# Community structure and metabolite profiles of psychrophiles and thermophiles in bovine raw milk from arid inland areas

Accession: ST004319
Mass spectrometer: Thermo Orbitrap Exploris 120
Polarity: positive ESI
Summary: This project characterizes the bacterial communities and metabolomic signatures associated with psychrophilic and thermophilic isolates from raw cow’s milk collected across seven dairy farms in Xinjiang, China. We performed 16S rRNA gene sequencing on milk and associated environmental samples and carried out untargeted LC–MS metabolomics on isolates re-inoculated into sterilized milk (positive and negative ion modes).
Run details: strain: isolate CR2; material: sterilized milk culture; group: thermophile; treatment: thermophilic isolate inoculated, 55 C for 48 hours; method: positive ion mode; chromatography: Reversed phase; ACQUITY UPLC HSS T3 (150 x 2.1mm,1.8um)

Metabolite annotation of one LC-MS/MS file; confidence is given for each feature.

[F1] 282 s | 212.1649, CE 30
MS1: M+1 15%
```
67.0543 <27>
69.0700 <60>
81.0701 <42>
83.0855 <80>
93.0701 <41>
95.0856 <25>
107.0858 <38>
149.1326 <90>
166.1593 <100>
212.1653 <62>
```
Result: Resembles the [M+H-H2O]+ spectrum of Dodecanedioic acid (O=C(O)CCCCCCCCCCC(=O)O, m/z 213.1485); the precursor differs by +HN -O. That gives C12H22NO2+. Reads as O replaced by NH (such as acid to amide). Treat the relationship as a lead only.

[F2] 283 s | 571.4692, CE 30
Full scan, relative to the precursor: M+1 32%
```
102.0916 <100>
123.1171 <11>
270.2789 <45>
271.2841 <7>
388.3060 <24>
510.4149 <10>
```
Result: Tentative composition C32H63N2O6+. (p = 0.51)

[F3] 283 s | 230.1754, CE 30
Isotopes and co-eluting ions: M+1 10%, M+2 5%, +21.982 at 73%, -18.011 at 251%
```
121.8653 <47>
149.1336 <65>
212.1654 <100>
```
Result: Ion formula C12H24NO3+; adduct and structure open. (p = 1.00)

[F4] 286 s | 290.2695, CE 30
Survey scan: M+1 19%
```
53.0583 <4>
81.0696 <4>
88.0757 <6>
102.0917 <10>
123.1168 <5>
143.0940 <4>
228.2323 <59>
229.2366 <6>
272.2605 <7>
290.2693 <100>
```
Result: Likely formula C16H35NO3 ([M+H]+, ion C16H36NO3+). (p = 0.78).
Chance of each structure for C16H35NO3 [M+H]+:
- N,N-bis(2-hydroxyethyl)dodecan-1-amine oxide, CCCCCCCCCCCC[N+]([O-])(CCO)CCO (0.23)
- 2-[decyl-[2-(2-hydroxyethoxy)ethyl]amino]ethanol, CCCCCCCCCCN(CCO)CCOCCO (0.21)
- 1-[bis(2-hydroxyethyl)amino]dodecan-2-ol, CCCCCCCCCCC(O)CN(CCO)CCO (0.05)
- not listed (0.51)

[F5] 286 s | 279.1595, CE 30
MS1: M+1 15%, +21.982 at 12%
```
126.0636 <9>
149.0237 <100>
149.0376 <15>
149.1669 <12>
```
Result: Ion formula C16H23O4+; adduct and structure open. Class: Benzene and substituted derivatives. (p = 0.92).
Chance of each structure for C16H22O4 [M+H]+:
- Dibutyl phthalate, CCCCOC(=O)c1ccccc1C(=O)OCCCC (0.30)
- Diisobutyl phthalate, CC(C)COC(=O)c1ccccc1C(=O)OCC(C)C (0.04)
- Octyl hydrogen phthalate, CCCCCCCCOC(=O)c1ccccc1C(=O)O (0.04)
- not listed (0.62)

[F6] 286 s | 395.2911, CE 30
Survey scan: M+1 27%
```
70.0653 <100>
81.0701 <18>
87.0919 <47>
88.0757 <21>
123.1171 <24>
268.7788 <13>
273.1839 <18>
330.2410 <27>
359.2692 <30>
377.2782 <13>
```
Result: Ion formula C22H39N2O4+; adduct and structure open. (p = 0.98)

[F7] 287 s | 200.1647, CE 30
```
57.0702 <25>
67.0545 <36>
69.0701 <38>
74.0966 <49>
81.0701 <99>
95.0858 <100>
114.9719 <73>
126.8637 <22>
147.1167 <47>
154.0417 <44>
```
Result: Ion formula C11H22NO2+; adduct and structure open. (p = 1.00)

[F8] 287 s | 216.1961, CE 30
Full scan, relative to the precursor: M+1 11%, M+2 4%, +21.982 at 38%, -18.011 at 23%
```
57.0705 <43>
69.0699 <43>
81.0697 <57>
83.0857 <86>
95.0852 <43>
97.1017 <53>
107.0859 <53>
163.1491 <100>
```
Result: Ion formula C12H26NO2+; adduct and structure open. (p = 1.00)

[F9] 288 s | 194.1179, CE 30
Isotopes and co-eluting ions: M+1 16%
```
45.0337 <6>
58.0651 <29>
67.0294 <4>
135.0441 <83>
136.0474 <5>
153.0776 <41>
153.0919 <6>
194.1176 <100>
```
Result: Ion formula C11H16NO2+; adduct and structure open. (p = 0.98).
Chance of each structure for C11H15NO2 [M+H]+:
- 1,3-Benzodioxolylbutanamine, CCC(N)Cc1ccc2c(c1)OCO2 (0.12)
- not listed (0.88)

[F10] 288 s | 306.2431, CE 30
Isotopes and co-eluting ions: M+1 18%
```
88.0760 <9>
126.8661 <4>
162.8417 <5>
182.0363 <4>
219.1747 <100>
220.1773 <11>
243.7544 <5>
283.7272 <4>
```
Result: Ion formula C19H32NO2+; adduct and structure open. Class: Benzene and substituted derivatives. (p = 1.00)

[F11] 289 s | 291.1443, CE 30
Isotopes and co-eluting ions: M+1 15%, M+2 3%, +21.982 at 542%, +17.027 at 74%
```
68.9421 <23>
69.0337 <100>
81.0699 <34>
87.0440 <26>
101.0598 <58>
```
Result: Ion formula C13H23O7+; adduct and structure open. (p = 0.91).
Chance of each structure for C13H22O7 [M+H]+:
- COC(=O)CC(C)OC(=O)CC(C)OC(=O)CC(C)O (0.37)
- not listed (0.63)

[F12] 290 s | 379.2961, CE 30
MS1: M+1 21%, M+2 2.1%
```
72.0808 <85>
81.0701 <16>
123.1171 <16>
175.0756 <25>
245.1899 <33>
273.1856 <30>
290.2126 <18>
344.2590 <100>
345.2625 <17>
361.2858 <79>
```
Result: Likely formula C22H38N2O3 ([M+H]+, ion C22H39N2O3+). (p = 0.89)

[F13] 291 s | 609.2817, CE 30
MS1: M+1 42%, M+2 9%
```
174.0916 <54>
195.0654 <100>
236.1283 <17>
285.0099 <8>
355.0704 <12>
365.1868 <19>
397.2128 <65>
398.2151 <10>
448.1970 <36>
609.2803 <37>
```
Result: [M+H]+, C33H40N2O9, COC(=O)C1C2CC3c4[nH]c5cc(OC)ccc5c4CCN3CC2CC(OC(=O)c2cc(OC)c(OC)c(OC)c2)C1OC, Reserpine [level 2]

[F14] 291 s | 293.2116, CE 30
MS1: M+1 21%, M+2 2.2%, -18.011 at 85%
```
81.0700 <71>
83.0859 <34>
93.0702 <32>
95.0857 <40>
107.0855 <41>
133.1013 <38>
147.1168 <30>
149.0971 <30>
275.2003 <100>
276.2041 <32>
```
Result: Ion formula C18H29O3+; adduct and structure open. Class: Fatty Acyls. (p = 1.00)

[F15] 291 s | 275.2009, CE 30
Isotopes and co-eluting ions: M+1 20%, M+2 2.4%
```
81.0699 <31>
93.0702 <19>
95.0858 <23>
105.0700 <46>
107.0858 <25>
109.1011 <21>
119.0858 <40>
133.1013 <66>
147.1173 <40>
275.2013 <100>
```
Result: Ion formula C18H27O2+; adduct and structure open. (p = 1.00) May be an in-source fragment of F14.

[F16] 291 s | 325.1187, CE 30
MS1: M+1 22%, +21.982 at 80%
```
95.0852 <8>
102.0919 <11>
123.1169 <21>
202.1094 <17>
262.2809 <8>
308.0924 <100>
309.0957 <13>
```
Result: Tentative composition C18H17N2O4+. (p = 0.74)

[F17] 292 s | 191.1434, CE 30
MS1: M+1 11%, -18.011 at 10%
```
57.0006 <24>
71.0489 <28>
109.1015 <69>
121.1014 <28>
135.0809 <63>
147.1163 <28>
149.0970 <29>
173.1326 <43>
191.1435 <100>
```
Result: Ion formula C13H19O+; adduct and structure open. (p = 1.00)

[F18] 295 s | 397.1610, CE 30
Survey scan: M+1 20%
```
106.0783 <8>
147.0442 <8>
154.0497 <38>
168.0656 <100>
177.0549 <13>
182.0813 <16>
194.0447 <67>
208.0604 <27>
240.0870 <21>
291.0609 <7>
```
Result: Ion formula C18H25N2O8+; adduct and structure open. (p = 0.91)

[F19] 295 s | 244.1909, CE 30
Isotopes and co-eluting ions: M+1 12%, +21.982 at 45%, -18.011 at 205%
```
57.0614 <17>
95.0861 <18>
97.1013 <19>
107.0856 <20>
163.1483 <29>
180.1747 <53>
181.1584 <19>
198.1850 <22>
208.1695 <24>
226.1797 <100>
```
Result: Likely formula C13H25NO3 ([M+H]+, ion C13H26NO3+). Class: Fatty Acyls. (p = 0.95).
Chance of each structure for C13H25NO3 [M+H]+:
- 13-amino-13-oxotridecanoic acid, NC(=O)CCCCCCCCCCCC(=O)O (in silico) (0.21)
- not listed (0.79)

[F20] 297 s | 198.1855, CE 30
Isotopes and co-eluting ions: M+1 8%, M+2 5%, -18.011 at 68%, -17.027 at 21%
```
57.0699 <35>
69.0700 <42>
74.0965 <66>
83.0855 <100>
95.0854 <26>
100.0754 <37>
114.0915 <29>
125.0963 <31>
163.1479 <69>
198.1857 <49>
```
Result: Ion formula C12H24NO+; adduct and structure open. (p = 1.00)

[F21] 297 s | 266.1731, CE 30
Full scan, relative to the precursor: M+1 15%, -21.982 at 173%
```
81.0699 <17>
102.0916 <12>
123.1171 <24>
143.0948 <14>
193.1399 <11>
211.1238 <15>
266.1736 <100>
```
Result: Likely formula C13H25NO3 ([M+Na]+, ion C13H25NNaO3+). Class: Fatty Acyls. Another ion of the same compound would help confirm this. (p = 0.92)

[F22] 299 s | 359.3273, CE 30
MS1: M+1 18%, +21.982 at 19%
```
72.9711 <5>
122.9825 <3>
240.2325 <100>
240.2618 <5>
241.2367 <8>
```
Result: Ion formula C20H43N2O3+; adduct and structure open. (p = 0.97)

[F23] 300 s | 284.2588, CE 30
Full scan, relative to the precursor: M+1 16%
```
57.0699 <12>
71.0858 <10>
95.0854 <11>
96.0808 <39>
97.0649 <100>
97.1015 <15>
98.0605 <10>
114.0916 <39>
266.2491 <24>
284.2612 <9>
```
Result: Ion formula C17H34NO2+; adduct and structure open. (p = 0.99)

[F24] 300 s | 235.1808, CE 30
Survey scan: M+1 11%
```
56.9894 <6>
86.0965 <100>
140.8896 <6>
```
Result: Likely formula C14H22N2O ([M+H]+, ion C14H23N2O+). (p = 0.92)

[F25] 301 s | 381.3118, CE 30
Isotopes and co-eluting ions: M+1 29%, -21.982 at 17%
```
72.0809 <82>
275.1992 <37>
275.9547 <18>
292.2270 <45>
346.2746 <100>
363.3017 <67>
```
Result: Tentative composition C22H41N2O3+. (p = 0.88)

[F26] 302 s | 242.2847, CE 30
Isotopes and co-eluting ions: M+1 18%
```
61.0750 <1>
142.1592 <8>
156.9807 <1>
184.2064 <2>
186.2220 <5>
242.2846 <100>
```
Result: Ion formula C16H36N+; adduct and structure open. (p = 1.00)

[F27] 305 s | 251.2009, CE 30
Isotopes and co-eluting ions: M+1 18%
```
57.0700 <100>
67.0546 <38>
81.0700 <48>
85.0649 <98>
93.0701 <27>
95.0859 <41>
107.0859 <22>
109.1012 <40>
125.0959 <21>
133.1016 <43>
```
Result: Ion formula C16H27O2+; adduct and structure open. (p = 1.00)

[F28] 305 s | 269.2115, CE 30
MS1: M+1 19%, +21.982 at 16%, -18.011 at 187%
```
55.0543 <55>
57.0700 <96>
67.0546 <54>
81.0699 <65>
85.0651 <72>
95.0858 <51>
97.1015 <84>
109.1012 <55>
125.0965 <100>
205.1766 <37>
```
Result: Ion formula C16H29O3+; adduct and structure open. (p = 0.96)

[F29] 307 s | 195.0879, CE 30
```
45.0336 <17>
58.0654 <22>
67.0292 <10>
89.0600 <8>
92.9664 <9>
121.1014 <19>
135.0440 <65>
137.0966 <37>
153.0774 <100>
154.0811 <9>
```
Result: Ion formula C8H11N4O2+; adduct and structure open. (p = 0.93)

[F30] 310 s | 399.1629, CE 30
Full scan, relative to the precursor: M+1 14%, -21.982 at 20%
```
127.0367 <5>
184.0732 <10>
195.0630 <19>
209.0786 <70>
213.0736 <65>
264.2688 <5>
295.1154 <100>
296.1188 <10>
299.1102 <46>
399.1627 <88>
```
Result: Likely formula C17H28O9 ([M+Na]+, ion C17H28NaO9+). Class: Carboxylic acids and derivatives. (p = 0.99).
Chance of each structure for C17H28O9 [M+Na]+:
- COC(=O)CC(C)OC(=O)CC(C)OC(=O)CC(C)OC(=O)CC(C)O (in silico) (0.20)
- not listed (0.80)

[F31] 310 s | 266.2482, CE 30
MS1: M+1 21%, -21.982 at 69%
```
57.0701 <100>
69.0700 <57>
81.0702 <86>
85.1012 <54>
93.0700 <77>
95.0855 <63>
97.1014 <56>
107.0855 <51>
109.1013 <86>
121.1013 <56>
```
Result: Ion formula C17H32NO+; adduct and structure open. (p = 0.95)

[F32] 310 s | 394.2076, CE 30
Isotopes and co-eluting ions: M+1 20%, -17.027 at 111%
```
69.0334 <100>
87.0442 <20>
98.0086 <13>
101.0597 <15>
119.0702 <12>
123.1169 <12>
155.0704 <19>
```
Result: Likely formula C17H28O9 ([M+NH4]+, ion C17H32NO9+). Class: Carboxylic acids and derivatives. (p = 0.93).
Chance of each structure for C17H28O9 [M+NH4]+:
- COC(=O)CC(C)OC(=O)CC(C)OC(=O)CC(C)OC(=O)CC(C)O (in silico) (0.18)
- not listed (0.82)

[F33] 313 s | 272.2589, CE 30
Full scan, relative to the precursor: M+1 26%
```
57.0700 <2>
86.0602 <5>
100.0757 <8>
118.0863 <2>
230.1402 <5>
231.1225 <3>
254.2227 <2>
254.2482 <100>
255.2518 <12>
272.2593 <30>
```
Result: Likely formula C16H33NO2 ([M+H]+, ion C16H34NO2+). (p = 0.81).
Chance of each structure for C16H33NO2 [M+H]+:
- CCCCCCCCCCCCN1CCOC(O)C1 (in silico) (0.11)
- not listed (0.89)

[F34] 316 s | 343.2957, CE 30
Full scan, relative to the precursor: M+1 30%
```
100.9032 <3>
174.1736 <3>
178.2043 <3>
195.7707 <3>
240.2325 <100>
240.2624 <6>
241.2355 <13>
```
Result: Ion formula C19H39N2O3+; adduct and structure open. Class: Carboxylic acids and derivatives. (p = 0.99)

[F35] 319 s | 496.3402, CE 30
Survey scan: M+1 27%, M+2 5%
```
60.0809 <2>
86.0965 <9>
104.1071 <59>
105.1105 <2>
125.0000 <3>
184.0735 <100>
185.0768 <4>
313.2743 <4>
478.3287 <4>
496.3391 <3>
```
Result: LPC 16:0, C24H50NO7P, [M+H]+; lysophosphatidylcholine by its class-specific fragments.

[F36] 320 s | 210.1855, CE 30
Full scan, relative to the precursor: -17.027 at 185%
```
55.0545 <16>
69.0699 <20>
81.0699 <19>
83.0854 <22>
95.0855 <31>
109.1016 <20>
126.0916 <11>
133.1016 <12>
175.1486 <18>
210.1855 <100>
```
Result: Ion formula C13H24NO+; adduct and structure open. (p = 1.00)

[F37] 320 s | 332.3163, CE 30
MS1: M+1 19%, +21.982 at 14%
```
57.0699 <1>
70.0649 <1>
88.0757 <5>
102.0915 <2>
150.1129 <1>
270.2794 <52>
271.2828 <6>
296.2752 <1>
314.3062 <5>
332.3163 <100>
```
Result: Likely formula C19H41NO3 ([M+H]+, ion C19H42NO3+). (p = 0.89).
Chance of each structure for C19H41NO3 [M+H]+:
- CCCCCCCCCCCCCN(CCO)CCOCCO (in silico) (0.20)
- not listed (0.80)

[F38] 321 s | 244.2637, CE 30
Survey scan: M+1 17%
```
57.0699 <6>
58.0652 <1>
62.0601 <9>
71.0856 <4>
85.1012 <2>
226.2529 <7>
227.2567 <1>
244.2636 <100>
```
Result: Likely formula C15H33NO ([M+H]+, ion C15H34NO+). (p = 0.96)
